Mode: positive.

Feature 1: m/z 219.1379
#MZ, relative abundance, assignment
91.0542, 780, C7H7+
117.0698, 594, C9H9+
131.0855, 576, C10H11+ (C4H8O2 lost)
135.0804, 427, C9H11O+ (C5H8O lost)
157.1012, 490, C12H13+ (C2H6O2 lost)
159.1168, 723, C12H15+ (C2H4O2 lost)
173.1325, 515, C13H17+ (CH2O2 lost)
183.1169, 618, C14H15+ (2 H2O lost)
201.1274, 732, C14H17O+ (H2O lost)
219.1383, 1000, precursor
Assignment: Composition C14H19O2+; not identified further. Estimated probability 1.00. tR 244 s.

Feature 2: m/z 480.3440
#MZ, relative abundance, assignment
60.0812, 42, C3H10N+
86.0965, 91, C5H12N+
104.1070, 1000, C5H14NO+
105.1106, 18, 
124.9998, 56, C2H6O4P+
184.0732, 136, C5H15NO4P+
480.3450, 139, precursor
Assignment: Composition C24H51NO6P+; not identified further. Estimated probability 1.00. tR 246 s.

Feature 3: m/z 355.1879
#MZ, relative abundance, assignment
67.0546, 129, C5H7+
81.0701, 178, C6H9+
93.0697, 136, C7H9+
95.0856, 101, C7H11+
105.0699, 221, C8H9+
117.0700, 104, C9H9+
119.0854, 97, C9H11+
123.0804, 114, C8H11O+
151.0754, 338, C9H11O2+
355.1881, 1000, precursor
Assignment: Likely formula C20H28O4 ([M+Na]+, ion C20H28NaO4+). Estimated probability 0.97. tR 220 s.

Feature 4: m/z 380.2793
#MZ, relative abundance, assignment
71.0858, 809, C5H11+
81.0699, 250, C6H9+
99.0804, 906, C6H11O+
101.0599, 295, C5H9O2+
117.0697, 517, C9H9+
131.0858, 250, C10H11+
151.1118, 1000, C10H15O+
201.1280, 344, C14H17O+
251.1641, 673, C15H23O3+
317.2106, 354, C20H29O3+ (C2H9NO lost)
Assignment: Composition C22H38NO4+; not identified further. Estimated probability 0.96. tR 229 s.

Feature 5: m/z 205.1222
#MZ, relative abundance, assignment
91.0542, 334, C7H7+
117.0698, 235, C9H9+ (C4H8O2 lost)
131.0855, 300, C10H11+ (C3H6O2 lost)
141.0698, 223, C11H9+ (C2H8O2 lost)
143.0856, 203, C11H11+ (C2H6O2 lost)
145.1012, 1000, C11H13+ (C2H4O2 lost)
159.1169, 263, C12H15+ (CH2O2 lost)
169.1012, 625, C13H13+ (2 H2O lost)
187.1118, 478, C13H15O+ (H2O lost)
205.1223, 499, precursor
Assignment: Composition C13H17O2+; not identified further. May be an in-source fragment. Estimated probability 0.99. tR 234 s.

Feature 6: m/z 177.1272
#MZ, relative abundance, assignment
67.0545, 85, C5H7+
79.0544, 132, C6H7+ (C6H10O lost)
81.0700, 219, C6H9+ (C6H8O lost)
91.0542, 290, C7H7+ (C5H10O lost)
93.0699, 146, C7H9+ (C5H8O lost)
117.0698, 330, C9H9+ (C3H8O lost)
131.0854, 112, C10H11+ (C2H6O lost)
149.1328, 69, C11H17+ (CO lost)
159.1168, 86, C12H15+ (H2O lost)
177.1273, 1000, precursor
Assignment: Composition C12H17O+; not identified further. Estimated probability 1.00. tR 230 s.

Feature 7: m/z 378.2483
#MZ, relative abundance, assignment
55.0547, 218, C4H7+
81.0699, 143, C6H9+
83.0493, 605, C5H7O+
93.0700, 193, C7H9+
95.0854, 145, C7H11+
101.0596, 608, C5H9O2+
105.0700, 171, C8H9+
115.0753, 1000, C6H11O2+
119.0855, 163, C9H11+
133.0859, 258, C6H13O3+
Assignment: Likely formula C18H32O7 ([M+NH4]+, ion C18H36NO7+). Estimated probability 0.94. tR 210 s.

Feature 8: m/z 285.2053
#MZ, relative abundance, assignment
55.0185, 141, C3H3O+
67.0544, 174, C5H7+
81.0700, 238, C6H9+
95.0855, 957, C7H11+
109.1012, 177, C8H13+
125.0960, 233, C8H13O+
133.1011, 142, C10H13+
159.1015, 328, C8H15O3+
239.2004, 1000, C15H27O2+ (CH2O2 lost)
268.2628, 154, 
Assignment: Composition C16H29O4+; not identified further. Estimated probability 1.00. tR 228 s.

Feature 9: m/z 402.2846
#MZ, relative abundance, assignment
67.0545, 762, C5H7+
69.0703, 624, C5H9+
81.0701, 1000, C6H9+
93.0699, 625, C7H9+
95.0857, 836, C7H11+
105.0698, 566, C8H9+
109.1012, 844, C8H13+
119.0856, 583, C9H11+
129.0546, 632, C6H9O3+
137.0597, 800, C8H9O2+
Assignment: Likely formula C21H36O6 ([M+NH4]+, ion C21H40NO6+). Estimated probability 0.96. tR 206 s.

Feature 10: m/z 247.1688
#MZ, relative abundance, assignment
71.0494, 403, C4H7O+
91.0542, 148, C7H7+
124.0869, 350, 
135.0803, 178, C9H11O+
149.0961, 422, C10H13O+ (C6H10O lost)
159.1167, 208, C12H15+ (C4H8O2 lost)
161.0960, 275, C11H13O+ (C5H10O lost)
177.1273, 1000, C12H17O+ (C4H6O lost)
229.1587, 135, C16H21O+ (H2O lost)
247.1692, 373, precursor
Assignment: Composition C16H23O2+; not identified further. Estimated probability 1.00. tR 230 s.

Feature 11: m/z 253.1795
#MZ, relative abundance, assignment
95.0855, 831, C7H11+
133.1011, 387, C10H13+
139.0753, 454, C8H11O2+
159.1168, 918, C12H15+ (C3H10O3 lost)
175.1481, 557, C13H19+ (C2H6O3 lost)
189.1638, 460, C14H21+ (CH2O2 + H2O lost)
199.1481, 410, C15H19+ (3 H2O lost)
207.1744, 514, C14H23O+ (CH2O2 lost)
217.1588, 639, C15H21O+ (2 H2O lost)
235.1691, 1000, C15H23O2+ (H2O lost)
Assignment: Composition C15H25O3+; not identified further. Estimated probability 1.00. tR 217 s.

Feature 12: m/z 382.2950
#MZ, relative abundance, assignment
79.0544, 662, C6H7+
81.0701, 875, C6H9+
91.0542, 701, C7H7+
93.0700, 736, C7H9+
105.0700, 778, C8H9+
117.0700, 599, C9H9+
129.0697, 576, C10H9+
131.0856, 1000, C10H11+
137.0597, 615, C8H9O2+
149.0964, 591, C10H13O+
Assignment: Composition C22H40NO4+; not identified further. Estimated probability 1.00. tR 240 s.

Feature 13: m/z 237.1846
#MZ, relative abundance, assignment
85.0649, 379, C5H9O+
105.0699, 73, C8H9+
121.0647, 128, C8H9O+
135.1167, 73, C10H15+
159.1170, 109, C12H15+ (C3H10O2 lost)
163.1118, 157, C11H15O+ (C4H10O lost)
177.1274, 82, C12H17O+ (C3H8O lost)
219.1745, 1000, C15H23O+ (H2O lost)
220.1774, 84, 
237.1853, 102, precursor
Assignment: Composition C15H25O2+; not identified further. Estimated probability 1.00. tR 214 s.

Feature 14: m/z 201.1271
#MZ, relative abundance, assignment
117.0699, 495, C9H9+ (C5H8O lost)
131.0854, 265, C10H11+ (C4H6O lost)
141.0699, 207, C11H9+ (C3H8O lost)
145.1012, 340, C11H13+ (C3H4O lost)
155.0858, 112, C12H11+ (C2H6O lost)
157.1013, 320, C12H13+ (C2H4O lost)
159.1167, 364, C12H15+ (C2H2O lost)
173.1326, 143, C13H17+ (CO lost)
183.1169, 396, C14H15+ (H2O lost)
201.1272, 1000, precursor
Assignment: Composition C14H17O+; not identified further. Estimated probability 1.00. tR 245 s.

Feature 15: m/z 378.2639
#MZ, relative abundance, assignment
67.0546, 341, C5H7+
81.0699, 438, C6H9+
93.0698, 551, C7H9+
95.0855, 1000, C7H11+
109.0648, 389, C7H9O+
131.0856, 361, C10H11+
133.1012, 426, C10H13+
155.0702, 831, C8H11O3+
171.1169, 503, C13H15+
251.1788, 401, 
Assignment: Level 3: related to the [M+NH4]+ ion of 7-ethenyl-1,4a,7-trimethyl-3,4,4b,5,6,9,10,10a-octahydro-2H-phenanthrene-1-carboxylic acid, C=CC1(C)C=C2CCC3C(C)(C(=O)O)CCCC3(C)C2CC1, with +C2H2O2 (+58.0055 Da). That gives C22H32O4 ([M+NH4]+). The formula is firmer than the structure. tR 208 s.

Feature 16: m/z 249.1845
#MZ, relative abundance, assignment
79.0544, 628, C6H7+
81.0700, 395, C6H9+
93.0699, 1000, C7H9+
107.0855, 584, C8H11+
119.0855, 363, C9H11+
121.1012, 521, C9H13+
133.1012, 487, C10H13+
135.1168, 660, C10H15+
147.1168, 569, C11H15+
249.1858, 786, precursor
Assignment: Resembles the [M+H]+ spectrum of FA 20:4 (m/z 305.2475); the precursor differs by -C4H8. Likely C16H24O2, observed as [M+H]+. Suggests C4H8 fewer (shorter chain). The link is tentative. tR 224 s.

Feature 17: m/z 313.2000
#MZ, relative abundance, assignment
81.0700, 98, C6H9+
111.0441, 159, C6H7O2+
137.0597, 1000, C8H9O2+
147.1165, 70, C11H15+
161.0959, 67, C11H13O+
203.1794, 84, C15H23+
231.1743, 137, C16H23O+ (CH6O4 lost)
249.1846, 130, C16H25O2+ (CH2O2 + H2O lost)
277.1795, 687, C17H25O3+ (2 H2O lost)
295.1902, 272, C17H27O4+ (H2O lost)
Assignment: Likely formula C17H28O5 ([M+H]+, ion C17H29O5+). Estimated probability 0.95. tR 210 s.
Chance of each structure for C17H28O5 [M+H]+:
11-(2-hydroxy-3,4-dimethyl-5-oxofuran-2-yl)undecanoic acid, CC1=C(C)C(O)(CCCCCCCCCCC(=O)O)OC1=O (0.46)
other (0.54)

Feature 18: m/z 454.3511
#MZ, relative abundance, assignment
86.0965, 203, C5H12N+
89.0597, 110, 
116.0709, 147, C5H10NO2+
149.0967, 109, C10H13O+
224.2011, 85, C14H26NO+
310.2370, 1000, C18H32NO3+
311.2394, 95, 
436.3423, 742, C26H46NO4+ (H2O lost)
437.3454, 118, 
454.3521, 210, precursor
Assignment: Best ion formula, uncertain: C26H48NO5+. Estimated probability 0.82. tR 219 s.

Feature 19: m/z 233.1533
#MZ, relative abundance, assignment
71.0495, 304, C4H7O+
73.0651, 241, C4H9O+
91.0542, 351, C7H7+
119.0855, 286, C9H11+
129.0697, 289, C10H9+
145.1013, 307, C11H13+ (C4H8O2 lost)
147.0804, 679, C10H11O+ (C5H10O lost)
159.1170, 318, C12H15+ (C3H6O2 lost)
201.1640, 312, 
233.1538, 1000, precursor
Assignment: Composition C15H21O2+; not identified further. Estimated probability 0.99. tR 236 s.

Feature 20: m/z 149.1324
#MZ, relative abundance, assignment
67.0546, 284, C5H7+ (C6H10 lost)
69.0702, 84, C5H9+ (C6H8 lost)
79.0544, 223, C6H7+ (C5H10 lost)
81.0700, 527, C6H9+ (C5H8 lost)
91.0541, 52, C7H7+ (C4H10 lost)
93.0699, 440, C7H9+ (C4H8 lost)
95.0853, 64, C7H11+ (C4H6 lost)
107.0855, 394, C8H11+ (C3H6 lost)
121.1012, 189, C9H13+ (C2H4 lost)
149.1325, 1000, precursor
Assignment: Composition C11H17+; not identified further. Estimated probability 1.00. tR 238 s.

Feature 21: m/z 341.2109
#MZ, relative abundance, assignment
93.0699, 439, C7H9+
95.0491, 443, C6H7O+
105.0699, 748, C8H9+
119.0853, 404, C9H11+
121.0647, 270, C8H9O+
133.1012, 538, C10H13+
143.0857, 315, C11H11+
151.0756, 263, C9H11O2+
161.0961, 543, C11H13O+
341.2101, 1000, precursor
Assignment: Composition C22H29O3+; not identified further. Estimated probability 1.00. tR 209 s.

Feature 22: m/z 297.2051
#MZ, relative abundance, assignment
71.0494, 248, C4H7O+
81.0700, 184, C6H9+
95.0855, 181, C7H11+
133.0648, 325, C9H9O+
137.0961, 674, C9H13O+
149.0961, 140, C10H13O+
181.1586, 258, C12H21O+
233.1900, 284, C16H25O+ (CH2O2 + H2O lost)
261.1846, 484, C17H25O2+ (2 H2O lost)
279.1951, 1000, C17H27O3+ (H2O lost)
Assignment: Likely formula C17H28O4 ([M+H]+, ion C17H29O4+). Estimated probability 0.81. tR 225 s.

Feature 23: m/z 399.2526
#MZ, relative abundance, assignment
67.0545, 78, C5H7+
95.0491, 64, C6H7O+
109.1012, 1000, C8H13+
119.0855, 82, C9H11+
147.0804, 75, C10H11O+
159.0805, 83, C11H11O+
173.0961, 117, C12H13O+
201.1273, 111, C14H17O+
229.1223, 90, C15H17O2+
381.2425, 59, C25H33O3+ (H2O lost)
Assignment: Composition C25H35O4+; not identified further. Estimated probability 0.97. tR 241 s.

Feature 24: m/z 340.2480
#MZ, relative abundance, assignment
69.0702, 810, C5H9+
81.0700, 1000, C6H9+
91.0542, 992, C7H7+
93.0699, 736, C7H9+
95.0855, 998, C7H11+
117.0698, 736, C9H9+
119.0855, 898, C9H11+
131.0855, 977, C10H11+
133.1011, 879, C10H13+
321.2415, 739, 
Assignment: Likely formula C19H30O4 ([M+NH4]+, ion C19H34NO4+). Estimated probability 0.96. tR 248 s.

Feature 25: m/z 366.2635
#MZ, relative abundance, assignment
81.0700, 205, C6H9+
85.0650, 204, C5H9O+
91.0542, 220, C7H7+
93.0699, 246, C7H9+
95.0492, 348, C6H7O+
99.0805, 207, C6H11O+
109.0648, 246, C7H9O+
113.0597, 1000, C6H9O2+
117.0698, 212, C9H9+
161.0963, 248, C11H13O+
Assignment: Likely formula C21H32O4 ([M+NH4]+, ion C21H36NO4+). Estimated probability 0.92. tR 236 s.

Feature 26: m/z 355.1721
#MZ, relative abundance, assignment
73.0289, 13, 
81.0699, 16, 
89.0600, 11, 
95.0858, 10, 
141.0522, 51, C5H10NaO3+
237.1097, 509, C11H18NaO4+
238.1125, 32, 
241.1046, 276, C10H18NaO5+
242.1075, 20, 
355.1727, 1000, precursor
Assignment: Likely formula C16H28O7 ([M+Na]+, ion C16H28NaO7+). Estimated probability 0.98. tR 209 s.
Chance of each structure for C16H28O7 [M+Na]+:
COC(=O)C(OC(=O)C(OC(=O)C(O)C(C)C)C(C)C)C(C)C (0.09)
CCCCC(O)C(=O)OC(=O)C(CCC)OC(=O)C(O)C(C)C (0.03)
other (0.88)

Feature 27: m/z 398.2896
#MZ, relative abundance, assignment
91.0542, 657, C7H7+
93.0699, 583, C7H9+
117.0698, 1000, C9H9+
131.0855, 839, C10H11+
133.1013, 664, C10H13+
157.1014, 857, C12H13+
159.1168, 772, C12H15+
161.0962, 959, C11H13O+
183.1169, 887, C14H15+
201.1274, 991, C14H17O+
Assignment: Likely formula C22H36O5 ([M+NH4]+, ion C22H40NO5+). Estimated probability 0.78. tR 239 s.

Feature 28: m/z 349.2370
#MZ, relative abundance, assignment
79.0544, 586, C6H7+
81.0700, 1000, C6H9+
93.0698, 618, C7H9+
95.0854, 543, C7H11+
99.0803, 597, C6H11O+
101.0597, 559, C5H9O2+
105.0698, 577, C8H9+
131.0856, 603, C10H11+
299.1997, 616, C20H27O2+ (CH6O2 lost)
331.1879, 692, 
Assignment: Composition C21H33O4+; not identified further. Estimated probability 1.00. tR 216 s.

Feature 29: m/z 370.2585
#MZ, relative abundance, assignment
67.0545, 847, C5H7+
69.0702, 574, C5H9+
79.0543, 739, C6H7+
81.0699, 907, C6H9+
91.0541, 752, C7H7+
93.0699, 800, C7H9+
95.0857, 867, C7H11+
105.0699, 1000, C8H9+
107.0855, 784, C8H11+
117.0702, 629, C9H9+
Assignment: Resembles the [M+NH4]+ spectrum of 14-hydroxy-14-(hydroxymethyl)-5,9-dimethyltetracyclo[11.2.1.0,.0,]hexadecane-5-carboxylic acid (CC1(C(=O)O)CCCC2(C)C3CCC4CC3(CCC12)CC4(O)CO, m/z 354.2639); the precursor differs by +O. Likely C20H32O5, observed as [M+NH4]+. Reads as an extra oxygen (hydroxylated or oxidized form). The formula is firmer than the structure. tR 217 s.

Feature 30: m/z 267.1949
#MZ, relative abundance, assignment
57.0703, 341, C4H9+
67.0544, 231, C5H7+
81.0699, 381, C6H9+
85.0648, 333, C5H9O+
95.0857, 378, C7H11+
107.0854, 247, C8H11+
123.0803, 374, C8H11O+
137.0961, 505, C9H13O+
249.1845, 723, C16H25O2+ (H2O lost)
267.1952, 1000, precursor
Assignment: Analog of FA 18:3;O; mass difference -28.0313, -C2H4. That gives C16H26O3 ([M+H]+). Reads as C2H4 fewer (chain two carbons shorter). The link is tentative. tR 203 s.

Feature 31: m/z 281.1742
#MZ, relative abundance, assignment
67.0546, 349, C5H7+
81.0700, 558, C6H9+
95.0855, 430, C7H11+
105.0697, 255, C8H9+
107.0855, 237, C8H11+
109.1012, 269, C8H13+
137.0600, 1000, C8H9O2+
189.1642, 337, C14H21+ (C2H4O4 lost)
249.1477, 225, C15H21O3+ (CH4O lost)
267.1585, 333, C15H23O4+ (CH2 lost)
Assignment: Composition C16H25O4+; not identified further. Estimated probability 0.99. tR 219 s.

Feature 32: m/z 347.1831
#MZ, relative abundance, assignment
79.0544, 95, C6H7+
81.0699, 123, C6H9+
93.0698, 84, C7H9+
95.0855, 90, C7H11+
113.0597, 104, C6H9O2+
131.0857, 91, C10H11+
145.1007, 87, C11H13+
223.0946, 86, C10H16NaO4+
261.1447, 115, C14H22NaO3+ (C4H6O2 lost)
347.1833, 1000, precursor
Assignment: Composition C18H28NaO5+; not identified further. This ion alone may not settle the call. Estimated probability 0.94. tR 205 s.

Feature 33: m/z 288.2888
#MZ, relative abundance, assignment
57.0704, 88, C4H9+
70.0654, 52, 
71.0858, 69, C5H11+
81.0699, 34, C6H9+
85.1012, 41, C6H13+
88.0757, 127, 
102.0552, 47, 
106.0863, 254, 
116.0706, 94, 
288.2885, 1000, precursor
Assignment: Composition C17H38NO2+; not identified further. Estimated probability 0.99. tR 214 s.

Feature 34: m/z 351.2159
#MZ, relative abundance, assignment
55.0547, 258, C4H7+
81.0701, 141, C6H9+
83.0492, 594, C5H7O+
93.0699, 161, C7H9+
101.0597, 522, C5H9O2+
115.0753, 973, C6H11O2+
116.0787, 140, 
133.0859, 132, 
151.1119, 143, C10H15O+
351.2145, 1000, precursor
Assignment: Composition C20H31O5+; not identified further. Estimated probability 1.00. tR 208 s.

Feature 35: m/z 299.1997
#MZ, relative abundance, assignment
81.0700, 264, C6H9+
95.0854, 259, C7H11+
117.0698, 315, C9H9+
129.0697, 397, C10H9+
131.0855, 321, C10H11+
143.0855, 313, C11H11+
157.1012, 309, C12H13+
169.1010, 266, C13H13+
171.1167, 280, C13H15+
299.1998, 1000, precursor
Assignment: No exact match. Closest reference: FA 20:5;O ([M+H-H2O]+ 301.2162), shifted by -2.0157 (-H2). That gives C20H27O2+. The link is tentative. tR 235 s.

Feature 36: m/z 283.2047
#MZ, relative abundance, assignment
71.0857, 173, C5H11+
81.0699, 141, C6H9+
89.0596, 193, 
129.0699, 209, C10H9+
155.0856, 179, C12H11+
169.1011, 439, C13H13+
181.1010, 256, C14H13+
195.1168, 281, C15H15+ (C5H12O lost)
265.1946, 328, C20H25+ (H2O lost)
283.2049, 1000, precursor
Assignment: Composition C20H27O+; not identified further. Estimated probability 1.00. tR 244 s.

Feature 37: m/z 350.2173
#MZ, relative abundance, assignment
55.0547, 185, C4H7+
73.0650, 82, C4H9O+
83.0493, 553, C5H7O+
101.0597, 489, C5H9O2+
115.0754, 1000, C6H11O2+
133.0860, 139, C6H13O3+
183.1016, 82, C10H15O3+
201.1119, 49, C10H17O4+
215.1279, 72, C11H19O4+
233.1381, 46, C11H21O5+
Assignment: Likely formula C16H28O7 ([M+NH4]+, ion C16H32NO7+). Estimated probability 0.99. tR 210 s.

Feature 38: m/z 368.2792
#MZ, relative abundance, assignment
67.0546, 562, C5H7+
69.0702, 515, C5H9+
81.0701, 814, C6H9+
93.0700, 659, C7H9+
95.0492, 670, C6H7O+
105.0698, 521, C8H9+
109.0648, 556, C7H9O+
113.0597, 1000, C6H9O2+
131.0855, 518, C10H11+
291.1945, 922, C18H27O3+ (C3H11NO lost)
Assignment: Composition C21H38NO4+; not identified further. Estimated probability 0.99. tR 247 s.

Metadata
Source given for the study: environmental samples
Acquired on: Q Exactive
Preparation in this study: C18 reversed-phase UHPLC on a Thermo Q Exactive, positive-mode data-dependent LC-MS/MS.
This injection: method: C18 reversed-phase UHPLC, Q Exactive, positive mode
Data set: EMP 500 Metabolomics
